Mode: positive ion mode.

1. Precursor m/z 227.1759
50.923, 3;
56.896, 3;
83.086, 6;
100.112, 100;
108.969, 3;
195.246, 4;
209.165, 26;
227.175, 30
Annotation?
The ion is C12H23N2O2+. (p = 1.00). tR 1.1 min.
Assigned peaks: 227.175 = C12H23N2O2+ (precursor) | 209.165 = C12H21N2O+ (loss of H2O) | 100.112 = C6H14N+ (loss of C6H9NO2) | 83.086 = C6H11+ (loss of C6H12N2O2)

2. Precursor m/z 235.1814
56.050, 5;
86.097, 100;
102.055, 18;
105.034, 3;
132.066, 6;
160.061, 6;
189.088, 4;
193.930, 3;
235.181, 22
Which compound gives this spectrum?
Likely formula C14H22N2O ([M+H]+, ion C14H23N2O+). Likely class: Benzene and substituted derivatives. (p = 0.99). tR 2.1 min.
Assigned peaks: 235.181 = C14H23N2O+ (precursor) | 86.097 = C5H12N+ (loss of C9H11NO) | 56.050 = C3H6N+ (loss of C11H17NO)

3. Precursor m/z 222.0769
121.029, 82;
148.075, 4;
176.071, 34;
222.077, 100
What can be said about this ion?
Likely formula C11H11NO4 ([M+H]+, ion C11H12NO4+). Likely class: Carboxylic acids and derivatives. (p = 0.99). tR 2.2 min.
Ranked candidates for C11H11NO4 [M+H]+: Vulnibactin 2, CC1OC(c2ccccc2O)=NC1C(=O)O: 0.39 | CC1(C(=O)O)COC(c2ccccc2O)=N1: 0.23 | other: 0.38
Assigned peaks: 222.077 = C11H12NO4+ (precursor) | 176.071 = C10H10NO2+ (loss of CH2O2) | 148.075 = C9H10NO+ (loss of C2H2O3) | 121.029 = C7H5O2+ (loss of C4H7NO2)

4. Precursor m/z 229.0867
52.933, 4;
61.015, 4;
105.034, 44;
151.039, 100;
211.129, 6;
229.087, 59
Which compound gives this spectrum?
Likely formula C14H12O3 ([M+H]+, ion C14H13O3+). (p = 0.98). tR 2.3 min.
Ranked candidates for C14H12O3 [M+H]+: oxybenzone, COc1ccc(C(=O)c2ccccc2)c(O)c1: 0.44 | (2-hydroxy-5-methoxyphenyl)-phenylmethanone, COc1ccc(O)c(C(=O)c2ccccc2)c1: 0.08 | (4-hydroxy-3-methoxyphenyl)-phenylmethanone, COc1cc(C(=O)c2ccccc2)ccc1O: 0.04 | other: 0.44
Assigned peaks: 229.087 = C14H13O3+ (precursor) | 151.039 = C8H7O3+ (loss of C6H6) | 105.034 = C7H5O+ (loss of C7H8O2)

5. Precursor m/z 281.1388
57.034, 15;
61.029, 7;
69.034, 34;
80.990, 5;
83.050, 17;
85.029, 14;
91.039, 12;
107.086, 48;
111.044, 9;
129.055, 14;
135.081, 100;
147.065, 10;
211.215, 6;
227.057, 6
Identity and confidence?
The ion is C15H21O5+. (p = 1.00). tR 4.4 min.
Ranked candidates for C15H22O6 [M+H-H2O]+: Cc1ccc(C2OC(CO)C(O)C(C(O)CO)O2)cc1C: 0.27 | Cc1ccc(C2OCC(O)C(C(O)C(O)CO)O2)cc1C: 0.09 | Cc1ccc(C2OCC(O)C(C(O)C(O)CO)O2)c(C)c1: 0.07 | other: 0.57
Assigned peaks: 147.065 = C6H11O4+ (loss of C9H10O) | 135.081 = C9H11O+ (loss of C6H10O4) | 129.055 = C6H9O3+ (loss of C9H12O2) | 111.044 = C6H7O2+ (loss of C9H14O3) | 107.086 = C8H11+ (loss of C7H10O5) | 91.039 = C3H7O3+ (loss of C12H14O2) | 85.029 = C4H5O2+ (loss of C11H16O3) | 83.050 = C5H7O+ (loss of C10H14O4) | 69.034 = C4H5O+ | 61.029 = C2H5O2+ | 57.034 = C3H5O+

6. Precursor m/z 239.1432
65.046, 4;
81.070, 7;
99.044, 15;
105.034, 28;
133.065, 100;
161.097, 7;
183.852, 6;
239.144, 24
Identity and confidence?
Ion formula probably C17H19O+. (p = 0.50). tR 6.0 min.
Assigned peaks: 239.144 = C17H19O+ (precursor) | 161.097 = C11H13O+ (loss of C6H6) | 133.065 = C9H9O+ (loss of C8H10) | 105.034 = C7H5O+ (loss of C10H14) | 81.070 = C6H9+ (loss of C11H10O)

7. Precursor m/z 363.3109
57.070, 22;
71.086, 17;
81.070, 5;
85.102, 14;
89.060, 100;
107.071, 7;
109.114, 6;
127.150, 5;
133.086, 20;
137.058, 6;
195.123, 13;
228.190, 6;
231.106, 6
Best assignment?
C20H42O5, [M+H]+: 3,6,9,12-Tetraoxatetracosan-1-ol or an isomer (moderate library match). CCCCCCCCCCCCOCCOCCOCCOCCO Chain isomers are possible. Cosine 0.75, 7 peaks. tR 6.1 min.
Assigned peaks: 195.123 = C8H19O5+ (loss of C12H24) | 107.071 = C4H11O3+ | 85.102 = C6H13+ | 71.086 = C5H11+ | 57.070 = C4H9+

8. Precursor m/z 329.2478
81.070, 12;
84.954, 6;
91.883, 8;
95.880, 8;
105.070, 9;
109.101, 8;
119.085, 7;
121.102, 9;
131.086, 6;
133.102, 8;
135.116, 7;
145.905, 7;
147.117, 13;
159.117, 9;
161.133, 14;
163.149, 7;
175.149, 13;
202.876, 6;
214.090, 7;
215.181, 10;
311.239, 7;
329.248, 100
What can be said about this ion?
The ion is C22H33O2+. (p = 1.00). tR 6.3 min.
Assigned peaks: 329.248 = C22H33O2+ (precursor) | 311.239 = C22H31O+ (loss of H2O) | 215.181 = C16H23+ (loss of C6H10O2) | 175.149 = C13H19+ (loss of C9H14O2) | 163.149 = C12H19+ (loss of C10H14O2) | 161.133 = C12H17+ (loss of C10H16O2) | 159.117 = C12H15+ (loss of C10H18O2) | 147.117 = C11H15+ (loss of C11H18O2) | 135.116 = C10H15+ (loss of C12H18O2) | 133.102 = C10H13+ (loss of C12H20O2) | 131.086 = C10H11+ (loss of C12H22O2) | 121.102 = C9H13+ | 119.085 = C9H11+ | 109.101 = C8H13+ | 105.070 = C8H9+ | 81.070 = C6H9+

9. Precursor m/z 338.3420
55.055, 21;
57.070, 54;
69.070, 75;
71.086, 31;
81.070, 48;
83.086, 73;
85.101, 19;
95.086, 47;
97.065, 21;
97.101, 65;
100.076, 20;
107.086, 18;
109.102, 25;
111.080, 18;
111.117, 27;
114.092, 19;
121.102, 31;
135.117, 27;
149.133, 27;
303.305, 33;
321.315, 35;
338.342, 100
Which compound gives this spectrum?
C22H43NO, seen as [M+H]+: FA 22:1 amide. Double-bond position and branching are not determined. (fatty acid amide). tR 6.4 min.
Assigned peaks: 338.342 = C22H44NO+ (precursor) | 321.315 = C22H41O+ (loss of NH3) | 303.305 = C22H39+ (loss of H2O + NH3) | 149.133 = C11H17+ (loss of C11H27NO) | 135.117 = C10H15+ | 121.102 = C9H13+ | 114.092 = C6H12NO+ | 111.117 = C8H15+ | 111.080 = C7H11O+ | 109.102 = C8H13+ | 107.086 = C8H11+ | 100.076 = C5H10NO+ | 97.101 = C7H13+ | 97.065 = C6H9O+ | 95.086 = C7H11+ | 85.101 = C6H13+ | 83.086 = C6H11+ | 81.070 = C6H9+ | 71.086 = C5H11+ | 69.070 = C5H9+ | 57.070 = C4H9+ | 55.055 = C4H7+

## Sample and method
Species: Homo sapiens
Acquired on: Q Exactive
Study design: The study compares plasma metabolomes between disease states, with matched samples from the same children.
Sample metadata: material: blood plasma; clinical group: convalescent (healthy); method: C18 reverse phase, positive mode, Q Exactive; extract: methanol-water 4:1
Dataset: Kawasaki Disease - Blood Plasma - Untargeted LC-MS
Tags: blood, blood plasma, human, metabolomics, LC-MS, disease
